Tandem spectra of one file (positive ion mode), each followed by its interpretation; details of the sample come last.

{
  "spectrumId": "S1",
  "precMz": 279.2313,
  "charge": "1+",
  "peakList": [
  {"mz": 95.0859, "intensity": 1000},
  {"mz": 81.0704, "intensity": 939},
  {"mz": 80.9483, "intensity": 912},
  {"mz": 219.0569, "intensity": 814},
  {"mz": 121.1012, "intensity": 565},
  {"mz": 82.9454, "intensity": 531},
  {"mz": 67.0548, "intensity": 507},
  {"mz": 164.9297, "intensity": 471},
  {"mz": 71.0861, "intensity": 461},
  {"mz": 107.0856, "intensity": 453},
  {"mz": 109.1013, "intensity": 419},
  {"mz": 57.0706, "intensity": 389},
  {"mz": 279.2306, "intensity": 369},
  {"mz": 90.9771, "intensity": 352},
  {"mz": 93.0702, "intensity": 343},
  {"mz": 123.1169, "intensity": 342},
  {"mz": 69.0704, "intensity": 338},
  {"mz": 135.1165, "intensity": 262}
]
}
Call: Composition C18H31O2+; not identified further. (p = 0.99). RT = 4.6 min.
Assigned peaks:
279.2306: C18H31O2+ precursor
135.1165: C10H15+
123.1169: C9H15+
121.1012: C9H13+
109.1013: C8H13+
107.0856: C8H11+
95.0859: C7H11+
93.0702: C7H9+
81.0704: C6H9+
71.0861: C5H11+
69.0704: C5H9+
67.0548: C5H7+
57.0706: C4H9+

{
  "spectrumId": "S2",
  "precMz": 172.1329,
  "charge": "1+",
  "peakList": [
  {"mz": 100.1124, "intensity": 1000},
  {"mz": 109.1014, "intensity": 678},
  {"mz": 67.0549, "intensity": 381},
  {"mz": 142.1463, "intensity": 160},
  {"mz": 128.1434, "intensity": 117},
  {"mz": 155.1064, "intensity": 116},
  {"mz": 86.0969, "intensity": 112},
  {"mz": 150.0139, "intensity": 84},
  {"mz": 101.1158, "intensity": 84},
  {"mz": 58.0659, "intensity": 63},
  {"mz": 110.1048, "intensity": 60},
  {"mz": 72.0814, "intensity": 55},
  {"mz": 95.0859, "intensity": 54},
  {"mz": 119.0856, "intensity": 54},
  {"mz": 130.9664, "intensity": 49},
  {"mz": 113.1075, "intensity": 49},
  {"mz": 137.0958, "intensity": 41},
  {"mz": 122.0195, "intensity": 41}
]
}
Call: Composition C9H18NO2+; not identified further. Possibly formed in the source. (p = 1.00). RT = 4.7 min.
Assigned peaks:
155.1064: C9H15O2+ loss of NH3
137.0958: C9H13O+ loss of H2O + NH3
119.0856: C9H11+ loss of 2 H2O + NH3
109.1014: C8H13+ loss of CH5NO2
95.0859: C7H11+ loss of C2H7NO2
67.0549: C5H7+

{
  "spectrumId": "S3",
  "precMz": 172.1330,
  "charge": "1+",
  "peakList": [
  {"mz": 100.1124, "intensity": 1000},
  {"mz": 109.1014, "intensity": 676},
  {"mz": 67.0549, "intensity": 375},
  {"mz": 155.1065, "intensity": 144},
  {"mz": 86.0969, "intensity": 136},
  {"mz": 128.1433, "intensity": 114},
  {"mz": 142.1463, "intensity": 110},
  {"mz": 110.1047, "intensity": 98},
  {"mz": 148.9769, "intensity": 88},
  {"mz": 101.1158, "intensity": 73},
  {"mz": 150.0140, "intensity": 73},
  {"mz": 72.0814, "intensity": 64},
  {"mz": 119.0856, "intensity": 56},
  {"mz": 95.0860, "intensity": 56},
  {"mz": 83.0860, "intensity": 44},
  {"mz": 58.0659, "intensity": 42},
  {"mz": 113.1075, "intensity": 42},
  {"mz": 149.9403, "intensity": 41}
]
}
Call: Composition C9H18NO2+; not identified further. (p = 1.00). RT = 4.9 min.
Assigned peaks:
155.1065: C9H15O2+ loss of NH3
119.0856: C9H11+ loss of 2 H2O + NH3
109.1014: C8H13+ loss of CH5NO2
95.0860: C7H11+ loss of C2H7NO2
83.0860: C6H11+ loss of C3H7NO2
67.0549: C5H7+

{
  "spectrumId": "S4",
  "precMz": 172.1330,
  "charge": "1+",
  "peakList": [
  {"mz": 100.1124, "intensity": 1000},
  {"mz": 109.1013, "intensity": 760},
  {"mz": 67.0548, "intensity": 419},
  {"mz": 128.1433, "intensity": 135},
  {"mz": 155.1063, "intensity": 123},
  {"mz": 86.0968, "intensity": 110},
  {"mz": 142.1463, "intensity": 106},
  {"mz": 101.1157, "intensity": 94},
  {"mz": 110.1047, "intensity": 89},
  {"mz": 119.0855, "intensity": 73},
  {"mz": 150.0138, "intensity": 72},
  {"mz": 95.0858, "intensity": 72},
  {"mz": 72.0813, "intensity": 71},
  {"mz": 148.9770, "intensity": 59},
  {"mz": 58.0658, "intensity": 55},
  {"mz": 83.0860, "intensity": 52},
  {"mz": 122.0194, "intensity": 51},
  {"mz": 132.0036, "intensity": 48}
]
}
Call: Composition C9H18NO2+; not identified further. (p = 1.00). RT = 5.1 min.
Assigned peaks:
155.1063: C9H15O2+ loss of NH3
119.0855: C9H11+ loss of 2 H2O + NH3
109.1013: C8H13+ loss of CH5NO2
95.0858: C7H11+ loss of C2H7NO2
83.0860: C6H11+ loss of C3H7NO2
67.0548: C5H7+

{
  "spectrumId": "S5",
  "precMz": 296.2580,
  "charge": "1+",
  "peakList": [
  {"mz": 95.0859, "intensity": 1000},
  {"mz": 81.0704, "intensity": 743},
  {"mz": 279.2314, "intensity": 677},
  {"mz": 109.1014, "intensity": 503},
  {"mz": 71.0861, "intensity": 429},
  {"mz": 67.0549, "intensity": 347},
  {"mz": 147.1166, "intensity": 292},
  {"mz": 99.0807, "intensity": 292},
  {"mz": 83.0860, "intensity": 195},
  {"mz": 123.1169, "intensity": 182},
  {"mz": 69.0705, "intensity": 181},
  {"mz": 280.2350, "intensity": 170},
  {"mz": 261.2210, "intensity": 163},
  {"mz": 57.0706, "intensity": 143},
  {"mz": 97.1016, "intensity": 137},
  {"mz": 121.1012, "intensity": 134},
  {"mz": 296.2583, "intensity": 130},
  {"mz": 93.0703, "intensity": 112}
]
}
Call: Composition C18H34NO2+; not identified further. (p = 0.99). RT = 5.2 min.
Assigned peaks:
296.2583: C18H34NO2+ precursor
279.2314: C18H31O2+ loss of NH3
261.2210: C18H29O+ loss of H2O + NH3
147.1166: C11H15+
123.1169: C9H15+
121.1012: C9H13+
109.1014: C8H13+
99.0807: C6H11O+
97.1016: C7H13+
95.0859: C7H11+
93.0703: C7H9+
83.0860: C6H11+
81.0704: C6H9+
71.0861: C5H11+
69.0705: C5H9+
67.0549: C5H7+
57.0706: C4H9+

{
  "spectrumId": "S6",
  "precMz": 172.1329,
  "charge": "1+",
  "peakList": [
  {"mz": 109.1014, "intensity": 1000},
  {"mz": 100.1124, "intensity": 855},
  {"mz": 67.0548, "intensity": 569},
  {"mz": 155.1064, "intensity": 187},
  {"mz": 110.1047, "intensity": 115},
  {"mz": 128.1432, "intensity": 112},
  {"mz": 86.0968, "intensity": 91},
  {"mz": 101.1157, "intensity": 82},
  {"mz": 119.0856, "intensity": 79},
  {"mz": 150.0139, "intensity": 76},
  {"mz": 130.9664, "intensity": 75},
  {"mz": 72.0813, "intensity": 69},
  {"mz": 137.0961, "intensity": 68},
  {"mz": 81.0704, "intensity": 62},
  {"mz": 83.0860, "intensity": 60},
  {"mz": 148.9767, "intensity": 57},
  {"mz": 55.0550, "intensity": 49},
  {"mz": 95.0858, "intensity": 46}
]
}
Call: Composition C9H18NO2+; not identified further. (p = 1.00). RT = 5.3 min.
Assigned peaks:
155.1064: C9H15O2+ loss of NH3
137.0961: C9H13O+ loss of H2O + NH3
119.0856: C9H11+ loss of 2 H2O + NH3
109.1014: C8H13+ loss of CH5NO2
95.0858: C7H11+ loss of C2H7NO2
83.0860: C6H11+ loss of C3H7NO2
81.0704: C6H9+ loss of C3H9NO2
67.0548: C5H7+
55.0550: C4H7+

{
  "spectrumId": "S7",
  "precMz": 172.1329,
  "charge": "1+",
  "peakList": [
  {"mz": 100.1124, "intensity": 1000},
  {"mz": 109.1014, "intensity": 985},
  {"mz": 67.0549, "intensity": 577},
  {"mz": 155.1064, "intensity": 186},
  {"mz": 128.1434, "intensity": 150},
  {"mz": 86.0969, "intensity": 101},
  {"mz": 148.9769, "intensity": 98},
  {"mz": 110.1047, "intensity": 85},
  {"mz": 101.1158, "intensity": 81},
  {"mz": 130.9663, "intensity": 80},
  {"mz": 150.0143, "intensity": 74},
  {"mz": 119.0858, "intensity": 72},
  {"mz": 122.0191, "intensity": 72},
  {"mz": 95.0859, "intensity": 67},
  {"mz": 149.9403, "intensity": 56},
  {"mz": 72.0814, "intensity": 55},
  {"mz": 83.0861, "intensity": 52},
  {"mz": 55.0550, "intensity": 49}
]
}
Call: Composition C9H18NO2+; not identified further. (p = 1.00). RT = 5.5 min.
Assigned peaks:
155.1064: C9H15O2+ loss of NH3
119.0858: C9H11+ loss of 2 H2O + NH3
109.1014: C8H13+ loss of CH5NO2
95.0859: C7H11+ loss of C2H7NO2
83.0861: C6H11+ loss of C3H7NO2
67.0549: C5H7+
55.0550: C4H7+

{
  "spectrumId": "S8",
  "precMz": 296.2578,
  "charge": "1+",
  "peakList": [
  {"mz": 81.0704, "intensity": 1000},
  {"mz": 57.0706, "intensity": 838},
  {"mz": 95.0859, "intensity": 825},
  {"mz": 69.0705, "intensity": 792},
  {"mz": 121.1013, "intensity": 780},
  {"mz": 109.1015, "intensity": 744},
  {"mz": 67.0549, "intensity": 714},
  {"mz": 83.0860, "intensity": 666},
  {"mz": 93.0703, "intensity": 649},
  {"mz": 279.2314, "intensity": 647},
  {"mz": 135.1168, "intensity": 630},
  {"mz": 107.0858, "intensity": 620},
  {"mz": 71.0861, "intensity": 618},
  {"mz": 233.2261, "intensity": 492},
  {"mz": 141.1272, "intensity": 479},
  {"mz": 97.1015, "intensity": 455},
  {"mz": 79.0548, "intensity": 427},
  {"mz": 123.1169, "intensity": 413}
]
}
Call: Composition C18H34NO2+; not identified further. (p = 1.00). RT = 5.6 min.
Assigned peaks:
279.2314: C18H31O2+ loss of NH3
233.2261: C17H29+ loss of CH5NO2
141.1272: C9H17O+
135.1168: C10H15+
123.1169: C9H15+
121.1013: C9H13+
109.1015: C8H13+
107.0858: C8H11+
97.1015: C7H13+
95.0859: C7H11+
93.0703: C7H9+
83.0860: C6H11+
81.0704: C6H9+
79.0548: C6H7+
71.0861: C5H11+
69.0705: C5H9+
67.0549: C5H7+
57.0706: C4H9+

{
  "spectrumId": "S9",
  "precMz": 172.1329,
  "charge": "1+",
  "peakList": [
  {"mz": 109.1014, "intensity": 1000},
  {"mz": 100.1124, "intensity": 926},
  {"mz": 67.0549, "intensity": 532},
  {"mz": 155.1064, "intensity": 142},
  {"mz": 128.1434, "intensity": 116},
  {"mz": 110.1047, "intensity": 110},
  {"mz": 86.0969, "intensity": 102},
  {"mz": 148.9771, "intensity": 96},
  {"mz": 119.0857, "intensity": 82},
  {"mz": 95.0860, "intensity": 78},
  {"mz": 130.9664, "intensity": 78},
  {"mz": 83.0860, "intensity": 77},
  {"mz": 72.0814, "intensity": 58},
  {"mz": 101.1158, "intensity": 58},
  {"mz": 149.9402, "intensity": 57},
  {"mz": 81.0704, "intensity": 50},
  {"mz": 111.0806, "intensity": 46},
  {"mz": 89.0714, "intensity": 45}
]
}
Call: Composition C9H18NO2+; not identified further. Possibly formed in the source. (p = 1.00). RT = 5.7 min.
Assigned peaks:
155.1064: C9H15O2+ loss of NH3
119.0857: C9H11+ loss of 2 H2O + NH3
111.0806: C7H11O+ loss of C2H7NO
109.1014: C8H13+ loss of CH5NO2
95.0860: C7H11+ loss of C2H7NO2
83.0860: C6H11+ loss of C3H7NO2
81.0704: C6H9+ loss of C3H9NO2
67.0549: C5H7+

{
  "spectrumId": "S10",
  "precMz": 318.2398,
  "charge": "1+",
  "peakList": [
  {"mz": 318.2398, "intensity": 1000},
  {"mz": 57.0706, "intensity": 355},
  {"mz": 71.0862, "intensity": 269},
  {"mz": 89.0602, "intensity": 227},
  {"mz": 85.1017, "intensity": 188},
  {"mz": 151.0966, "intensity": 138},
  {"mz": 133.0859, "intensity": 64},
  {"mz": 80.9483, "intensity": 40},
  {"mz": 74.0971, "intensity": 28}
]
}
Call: Composition C18H33NNaO2+; not identified further. Another ion of the same compound would help confirm this. (p = 0.97). RT = 5.7 min.
Assigned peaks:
318.2398: C18H33NNaO2+ precursor
85.1017: C6H13+
74.0971: C4H12N+
71.0862: C5H11+
57.0706: C4H9+

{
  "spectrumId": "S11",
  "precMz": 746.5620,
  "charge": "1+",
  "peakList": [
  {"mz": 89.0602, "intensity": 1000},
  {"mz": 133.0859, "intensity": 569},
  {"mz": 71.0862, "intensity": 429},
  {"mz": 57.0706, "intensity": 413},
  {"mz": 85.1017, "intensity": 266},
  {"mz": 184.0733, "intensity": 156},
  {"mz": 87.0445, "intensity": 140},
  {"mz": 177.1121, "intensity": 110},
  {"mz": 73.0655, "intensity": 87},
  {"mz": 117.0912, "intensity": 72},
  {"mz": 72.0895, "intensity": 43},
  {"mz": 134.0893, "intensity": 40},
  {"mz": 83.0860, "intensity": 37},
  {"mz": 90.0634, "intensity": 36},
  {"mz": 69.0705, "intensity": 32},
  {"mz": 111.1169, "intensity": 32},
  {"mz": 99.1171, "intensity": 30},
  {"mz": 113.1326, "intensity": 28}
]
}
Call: Ion C37H80NO13+, likely [M+NH4]+ of C37H76O13; structure open. (p = 0.98). RT = 5.8 min.
Chance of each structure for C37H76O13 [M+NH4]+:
30% CCCCCCCCCCCCCOCCOCCOCCOCCOCCOCCOCCOCCOCCOCCOCCOCCO
6% CC(C)CCCCCCCCCCOCCOCCOCCOCCOCCOCCOCCOCCOCCOCCOCCOCCO
64% something else
Assigned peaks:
184.0733: C9H12O4+•
177.1121: C8H17O4+
133.0859: C6H13O3+
117.0912: C6H13O2+
89.0602: C4H9O2+
87.0445: C4H7O2+
85.1017: C6H13+
73.0655: C4H9O+
71.0862: C5H11+
57.0706: C4H9+

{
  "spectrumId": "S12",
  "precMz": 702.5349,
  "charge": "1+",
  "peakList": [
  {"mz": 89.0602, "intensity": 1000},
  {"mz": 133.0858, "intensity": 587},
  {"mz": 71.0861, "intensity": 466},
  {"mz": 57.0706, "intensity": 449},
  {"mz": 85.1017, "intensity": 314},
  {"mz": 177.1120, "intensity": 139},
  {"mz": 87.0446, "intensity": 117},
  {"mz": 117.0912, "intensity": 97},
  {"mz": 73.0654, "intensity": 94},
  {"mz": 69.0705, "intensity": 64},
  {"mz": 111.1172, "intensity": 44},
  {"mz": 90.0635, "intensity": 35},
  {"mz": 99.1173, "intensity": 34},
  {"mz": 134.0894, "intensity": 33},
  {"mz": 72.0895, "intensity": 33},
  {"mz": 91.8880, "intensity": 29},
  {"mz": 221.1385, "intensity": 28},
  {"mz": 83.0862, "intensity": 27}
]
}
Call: Ion C35H76NO12+, likely [M+NH4]+ of C35H72O12; structure open. Class: Organooxygen compounds. (p = 0.96). RT = 5.8 min.
Chance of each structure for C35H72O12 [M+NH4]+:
30% CCCCCCCCCCCCCOCCOCCOCCOCCOCCOCCOCCOCCOCCOCCOCCO
8% CC(C)CCCCCCCCCCOCCOCCOCCOCCOCCOCCOCCOCCOCCOCCOCCO
62% something else
Assigned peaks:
177.1120: C8H17O4+
133.0858: C6H13O3+
117.0912: C6H13O2+
111.1172: C8H15+
89.0602: C4H9O2+
87.0446: C4H7O2+
85.1017: C6H13+
73.0654: C4H9O+
71.0861: C5H11+
69.0705: C5H9+
57.0706: C4H9+

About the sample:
Organism or sample type: Homo sapiens
MS platform: Q Exactive
Study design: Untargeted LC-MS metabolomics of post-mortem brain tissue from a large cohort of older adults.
Run details: material: brain tissue
Data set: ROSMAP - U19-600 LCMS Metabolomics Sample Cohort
